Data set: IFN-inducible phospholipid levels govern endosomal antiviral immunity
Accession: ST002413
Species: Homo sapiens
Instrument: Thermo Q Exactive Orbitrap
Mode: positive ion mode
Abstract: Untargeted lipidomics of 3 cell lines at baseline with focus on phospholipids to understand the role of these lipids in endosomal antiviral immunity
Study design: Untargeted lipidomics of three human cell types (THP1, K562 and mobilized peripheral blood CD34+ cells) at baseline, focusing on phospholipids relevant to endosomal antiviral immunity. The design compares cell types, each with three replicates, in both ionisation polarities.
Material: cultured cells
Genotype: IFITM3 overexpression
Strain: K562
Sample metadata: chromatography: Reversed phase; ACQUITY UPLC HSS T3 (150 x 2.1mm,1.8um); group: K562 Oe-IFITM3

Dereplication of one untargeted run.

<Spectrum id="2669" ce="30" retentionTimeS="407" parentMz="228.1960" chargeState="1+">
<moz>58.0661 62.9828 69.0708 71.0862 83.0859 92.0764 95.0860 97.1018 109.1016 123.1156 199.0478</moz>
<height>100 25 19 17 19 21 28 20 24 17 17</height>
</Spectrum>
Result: The ion is C13H26NO2+. Confidence 1.00.
Peak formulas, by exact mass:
109.1016 C8H13+
97.1018 C7H13+
95.0860 C7H11+
83.0859 C6H11+
71.0862 C5H11+
69.0708 C5H9+
58.0661 C3H8N+
Candidates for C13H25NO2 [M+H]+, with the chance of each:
O=C(CCCCCCCCCO)NC1CC1 (in silico) (11%)
C=CCCCCCCCC(=O)NCCCO (in silico) (5%)
something else (84%)

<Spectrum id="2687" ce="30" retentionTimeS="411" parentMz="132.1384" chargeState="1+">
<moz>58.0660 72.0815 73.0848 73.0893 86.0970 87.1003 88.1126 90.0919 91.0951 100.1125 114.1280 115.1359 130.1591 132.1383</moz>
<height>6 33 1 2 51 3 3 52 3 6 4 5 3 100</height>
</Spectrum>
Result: The ion is C7H18NO+. Likely class: Organonitrogen compounds. Confidence 1.00.
Peak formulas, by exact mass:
132.1383 C7H18NO+ precursor
114.1280 C7H16N+
100.1125 C6H14N+
90.0919 C4H12NO+
88.1126 C5H14N+
86.0970 C5H12N+
72.0815 C4H10N+
58.0660 C3H8N+

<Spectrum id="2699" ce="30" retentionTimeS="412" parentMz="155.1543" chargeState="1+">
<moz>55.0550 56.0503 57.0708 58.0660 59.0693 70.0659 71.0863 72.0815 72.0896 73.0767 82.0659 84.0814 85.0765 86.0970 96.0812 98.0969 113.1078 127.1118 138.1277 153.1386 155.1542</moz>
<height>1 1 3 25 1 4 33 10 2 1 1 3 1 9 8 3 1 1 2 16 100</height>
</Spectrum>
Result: The ion is C9H19N2+. Confidence 0.98.
Peak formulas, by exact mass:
155.1542 C9H19N2+ precursor
138.1277 C9H16N+
98.0969 C6H12N+
96.0812 C6H10N+
86.0970 C5H12N+
84.0814 C5H10N+
72.0815 C4H10N+
71.0863 C5H11+
70.0659 C4H8N+
58.0660 C3H8N+
57.0708 C4H9+

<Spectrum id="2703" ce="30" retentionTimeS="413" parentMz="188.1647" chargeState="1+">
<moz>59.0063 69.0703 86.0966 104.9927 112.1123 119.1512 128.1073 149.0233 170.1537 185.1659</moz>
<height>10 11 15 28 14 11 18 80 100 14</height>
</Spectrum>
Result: The ion is C10H22NO2+. Confidence 0.99.
Peak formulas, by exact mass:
170.1537 C10H20NO+
128.1073 C7H14NO+
112.1123 C7H14N+
86.0966 C5H12N+
69.0703 C5H9+

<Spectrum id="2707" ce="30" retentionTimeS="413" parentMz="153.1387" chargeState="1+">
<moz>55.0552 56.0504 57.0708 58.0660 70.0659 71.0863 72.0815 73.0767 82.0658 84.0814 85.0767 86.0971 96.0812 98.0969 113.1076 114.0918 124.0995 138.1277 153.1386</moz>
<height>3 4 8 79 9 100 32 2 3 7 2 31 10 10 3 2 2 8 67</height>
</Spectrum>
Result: The ion is C9H17N2+. Confidence 0.99.
Peak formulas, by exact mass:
153.1386 C9H17N2+ precursor
98.0969 C6H12N+
96.0812 C6H10N+
86.0971 C5H12N+
84.0814 C5H10N+
72.0815 C4H10N+
71.0863 C5H11+
70.0659 C4H8N+
58.0660 C3H8N+
57.0708 C4H9+
56.0504 C3H6N+

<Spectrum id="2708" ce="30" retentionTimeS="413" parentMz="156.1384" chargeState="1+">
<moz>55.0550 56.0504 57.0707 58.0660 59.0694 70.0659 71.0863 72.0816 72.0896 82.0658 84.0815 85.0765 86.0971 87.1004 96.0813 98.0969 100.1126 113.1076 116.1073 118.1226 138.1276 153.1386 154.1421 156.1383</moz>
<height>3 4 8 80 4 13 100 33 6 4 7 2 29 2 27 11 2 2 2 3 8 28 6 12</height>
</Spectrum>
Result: Likely formula C9H17NO ([M+H]+, ion C9H18NO+). Confidence 0.92.
Peak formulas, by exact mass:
156.1383 C9H18NO+ precursor
138.1276 C9H16N+
98.0969 C6H12N+
96.0813 C6H10N+
86.0971 C5H12N+
84.0815 C5H10N+
72.0816 C4H10N+
71.0863 C5H11+
70.0659 C4H8N+
58.0660 C3H8N+
57.0707 C4H9+
56.0504 C3H6N+

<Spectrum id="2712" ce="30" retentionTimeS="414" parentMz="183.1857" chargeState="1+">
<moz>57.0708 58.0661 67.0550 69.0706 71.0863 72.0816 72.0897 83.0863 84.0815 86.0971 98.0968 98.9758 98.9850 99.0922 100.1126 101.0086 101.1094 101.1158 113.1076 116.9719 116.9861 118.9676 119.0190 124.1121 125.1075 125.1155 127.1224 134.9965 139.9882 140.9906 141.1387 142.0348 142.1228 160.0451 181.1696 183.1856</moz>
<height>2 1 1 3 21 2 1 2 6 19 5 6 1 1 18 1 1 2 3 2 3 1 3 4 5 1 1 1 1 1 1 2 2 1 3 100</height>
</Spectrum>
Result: The ion is C11H23N2+. Confidence 0.99.
Peak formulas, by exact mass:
183.1856 C11H23N2+ precursor
141.1387 C8H17N2+
127.1224 C7H15N2+
125.1075 C7H13N2+
124.1121 C8H14N+
113.1076 C6H13N2+
100.1126 C6H14N+
99.0922 C5H11N2+
98.0968 C6H12N+
86.0971 C5H12N+
84.0815 C5H10N+
83.0863 C6H11+
72.0816 C4H10N+
71.0863 C5H11+
69.0706 C5H9+
58.0661 C3H8N+
57.0708 C4H9+

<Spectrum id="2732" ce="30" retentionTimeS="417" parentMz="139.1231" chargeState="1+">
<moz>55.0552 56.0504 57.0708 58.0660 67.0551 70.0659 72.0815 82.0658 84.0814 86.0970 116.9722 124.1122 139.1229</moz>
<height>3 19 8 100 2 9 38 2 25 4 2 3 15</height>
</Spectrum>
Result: The ion is C8H15N2+. Confidence 1.00.
Peak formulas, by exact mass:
139.1229 C8H15N2+ precursor
86.0970 C5H12N+
84.0814 C5H10N+
72.0815 C4H10N+
70.0659 C4H8N+
58.0660 C3H8N+
57.0708 C4H9+
56.0504 C3H6N+

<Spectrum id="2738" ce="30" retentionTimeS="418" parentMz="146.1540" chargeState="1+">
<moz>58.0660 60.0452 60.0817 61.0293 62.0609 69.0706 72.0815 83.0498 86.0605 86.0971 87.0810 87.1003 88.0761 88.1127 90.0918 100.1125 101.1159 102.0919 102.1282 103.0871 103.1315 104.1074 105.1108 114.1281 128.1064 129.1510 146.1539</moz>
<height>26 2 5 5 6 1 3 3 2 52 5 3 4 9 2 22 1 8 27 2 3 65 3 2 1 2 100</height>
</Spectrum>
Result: The ion is C8H20NO+. Likely class: Organonitrogen compounds. Confidence 0.93.
Peak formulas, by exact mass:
146.1539 C8H20NO+ precursor
104.1074 C5H14NO+
102.1282 C6H16N+
102.0919 C5H12NO+
100.1125 C6H14N+
88.1127 C5H14N+
88.0761 C4H10NO+
87.0810 C5H11O+
86.0971 C5H12N+
72.0815 C4H10N+
62.0609 C2H8NO+
60.0817 C3H10N+
58.0660 C3H8N+

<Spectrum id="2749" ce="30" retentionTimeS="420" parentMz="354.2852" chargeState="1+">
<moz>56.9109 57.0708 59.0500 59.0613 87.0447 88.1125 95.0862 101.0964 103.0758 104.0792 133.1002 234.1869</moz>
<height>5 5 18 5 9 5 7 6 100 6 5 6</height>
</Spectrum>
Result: Likely formula C17H36O6 ([M+NH4]+, ion C17H40NO6+). Likely class: Organooxygen compounds. Confidence 0.91.
Peak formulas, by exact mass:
103.0758 C5H11O2+
101.0964 C6H13O+
95.0862 C7H11+
87.0447 C4H7O2+
59.0500 C3H7O+
57.0708 C4H9+
Candidates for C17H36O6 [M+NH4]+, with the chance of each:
CCCCOCCOCCOCOCCOCCOCCCC (40%)
something else (60%)

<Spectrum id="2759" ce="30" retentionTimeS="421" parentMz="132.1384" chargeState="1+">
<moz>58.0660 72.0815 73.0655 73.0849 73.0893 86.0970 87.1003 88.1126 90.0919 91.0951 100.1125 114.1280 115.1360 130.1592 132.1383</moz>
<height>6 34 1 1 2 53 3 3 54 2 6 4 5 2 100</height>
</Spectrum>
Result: The ion is C7H18NO+. Likely class: Organonitrogen compounds. Confidence 1.00.
Peak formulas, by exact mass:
132.1383 C7H18NO+ precursor
114.1280 C7H16N+
100.1125 C6H14N+
90.0919 C4H12NO+
88.1126 C5H14N+
86.0970 C5H12N+
72.0815 C4H10N+
58.0660 C3H8N+

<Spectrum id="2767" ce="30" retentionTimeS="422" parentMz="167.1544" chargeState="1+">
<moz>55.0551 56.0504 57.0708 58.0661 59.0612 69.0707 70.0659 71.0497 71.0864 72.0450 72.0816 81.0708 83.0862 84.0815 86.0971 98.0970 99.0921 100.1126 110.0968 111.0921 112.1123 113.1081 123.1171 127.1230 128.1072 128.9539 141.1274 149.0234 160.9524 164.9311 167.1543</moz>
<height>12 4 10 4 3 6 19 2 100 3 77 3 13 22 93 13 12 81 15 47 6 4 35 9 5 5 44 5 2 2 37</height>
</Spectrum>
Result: The ion is C10H19N2+. Confidence 0.93.
Peak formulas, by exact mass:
167.1543 C10H19N2+ precursor
127.1230 C7H15N2+
123.1171 C9H15+
112.1123 C7H14N+
111.0921 C6H11N2+
110.0968 C7H12N+
100.1126 C6H14N+
99.0921 C5H11N2+
98.0970 C6H12N+
86.0971 C5H12N+
84.0815 C5H10N+
83.0862 C6H11+
72.0816 C4H10N+
71.0864 C5H11+
70.0659 C4H8N+
69.0707 C5H9+
57.0708 C4H9+
56.0504 C3H6N+
55.0551 C4H7+

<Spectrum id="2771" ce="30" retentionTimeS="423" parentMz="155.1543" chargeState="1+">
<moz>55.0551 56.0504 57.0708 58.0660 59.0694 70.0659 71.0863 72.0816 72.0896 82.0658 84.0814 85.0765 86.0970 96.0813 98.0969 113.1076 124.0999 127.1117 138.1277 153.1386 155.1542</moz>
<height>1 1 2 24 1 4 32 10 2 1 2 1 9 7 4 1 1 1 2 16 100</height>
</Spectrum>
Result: The ion is C9H19N2+. Confidence 0.98.
Peak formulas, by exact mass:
155.1542 C9H19N2+ precursor
138.1277 C9H16N+
98.0969 C6H12N+
96.0813 C6H10N+
86.0970 C5H12N+
84.0814 C5H10N+
72.0816 C4H10N+
71.0863 C5H11+
70.0659 C4H8N+
58.0660 C3H8N+
57.0708 C4H9+

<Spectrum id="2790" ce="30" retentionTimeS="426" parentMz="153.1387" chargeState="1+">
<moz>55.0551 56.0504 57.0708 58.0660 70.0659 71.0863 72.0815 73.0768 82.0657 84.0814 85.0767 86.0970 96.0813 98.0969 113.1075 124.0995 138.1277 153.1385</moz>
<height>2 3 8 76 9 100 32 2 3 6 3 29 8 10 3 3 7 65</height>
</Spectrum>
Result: The ion is C9H17N2+. Confidence 0.99.
Peak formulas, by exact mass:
153.1385 C9H17N2+ precursor
98.0969 C6H12N+
96.0813 C6H10N+
86.0970 C5H12N+
84.0814 C5H10N+
72.0815 C4H10N+
71.0863 C5H11+
70.0659 C4H8N+
58.0660 C3H8N+
57.0708 C4H9+

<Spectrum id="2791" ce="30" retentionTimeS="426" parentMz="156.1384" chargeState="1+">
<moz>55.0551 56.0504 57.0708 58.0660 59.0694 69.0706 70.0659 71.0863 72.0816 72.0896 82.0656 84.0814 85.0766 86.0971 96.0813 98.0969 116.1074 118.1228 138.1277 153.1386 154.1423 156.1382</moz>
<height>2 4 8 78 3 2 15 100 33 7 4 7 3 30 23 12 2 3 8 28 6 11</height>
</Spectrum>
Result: Likely formula C9H17NO ([M+H]+, ion C9H18NO+). Confidence 0.91.
Peak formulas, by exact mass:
156.1382 C9H18NO+ precursor
138.1277 C9H16N+
98.0969 C6H12N+
96.0813 C6H10N+
86.0971 C5H12N+
84.0814 C5H10N+
72.0816 C4H10N+
71.0863 C5H11+
70.0659 C4H8N+
58.0660 C3H8N+
57.0708 C4H9+
56.0504 C3H6N+

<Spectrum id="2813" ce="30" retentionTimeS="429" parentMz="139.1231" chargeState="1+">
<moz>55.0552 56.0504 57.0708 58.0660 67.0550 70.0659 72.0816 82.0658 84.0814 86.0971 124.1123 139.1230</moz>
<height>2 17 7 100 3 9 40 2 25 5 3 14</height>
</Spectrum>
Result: The ion is C8H15N2+. Confidence 1.00.
Peak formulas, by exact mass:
139.1230 C8H15N2+ precursor
86.0971 C5H12N+
84.0814 C5H10N+
72.0816 C4H10N+
70.0659 C4H8N+
58.0660 C3H8N+
57.0708 C4H9+
56.0504 C3H6N+

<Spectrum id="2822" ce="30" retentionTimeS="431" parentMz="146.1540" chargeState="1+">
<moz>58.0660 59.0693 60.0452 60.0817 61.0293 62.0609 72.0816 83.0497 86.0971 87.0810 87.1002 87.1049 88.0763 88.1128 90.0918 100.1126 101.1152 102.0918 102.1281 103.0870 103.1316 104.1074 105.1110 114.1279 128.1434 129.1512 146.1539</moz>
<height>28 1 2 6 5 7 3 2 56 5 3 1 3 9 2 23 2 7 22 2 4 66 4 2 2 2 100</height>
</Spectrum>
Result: The ion is C8H20NO+. Likely class: Organonitrogen compounds. Confidence 0.93.
Peak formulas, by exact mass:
146.1539 C8H20NO+ precursor
104.1074 C5H14NO+
102.1281 C6H16N+
102.0918 C5H12NO+
100.1126 C6H14N+
88.1128 C5H14N+
88.0763 C4H10NO+
87.0810 C5H11O+
86.0971 C5H12N+
72.0816 C4H10N+
62.0609 C2H8NO+
60.0817 C3H10N+
58.0660 C3H8N+

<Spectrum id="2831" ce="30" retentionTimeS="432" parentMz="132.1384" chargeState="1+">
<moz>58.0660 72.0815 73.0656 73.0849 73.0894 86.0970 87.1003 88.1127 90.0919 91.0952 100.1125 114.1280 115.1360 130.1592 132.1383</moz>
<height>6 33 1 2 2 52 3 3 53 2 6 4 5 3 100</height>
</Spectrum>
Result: The ion is C7H18NO+. Likely class: Organonitrogen compounds. Confidence 1.00.
Peak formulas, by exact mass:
132.1383 C7H18NO+ precursor
114.1280 C7H16N+
100.1125 C6H14N+
90.0919 C4H12NO+
88.1127 C5H14N+
86.0970 C5H12N+
72.0815 C4H10N+
58.0660 C3H8N+
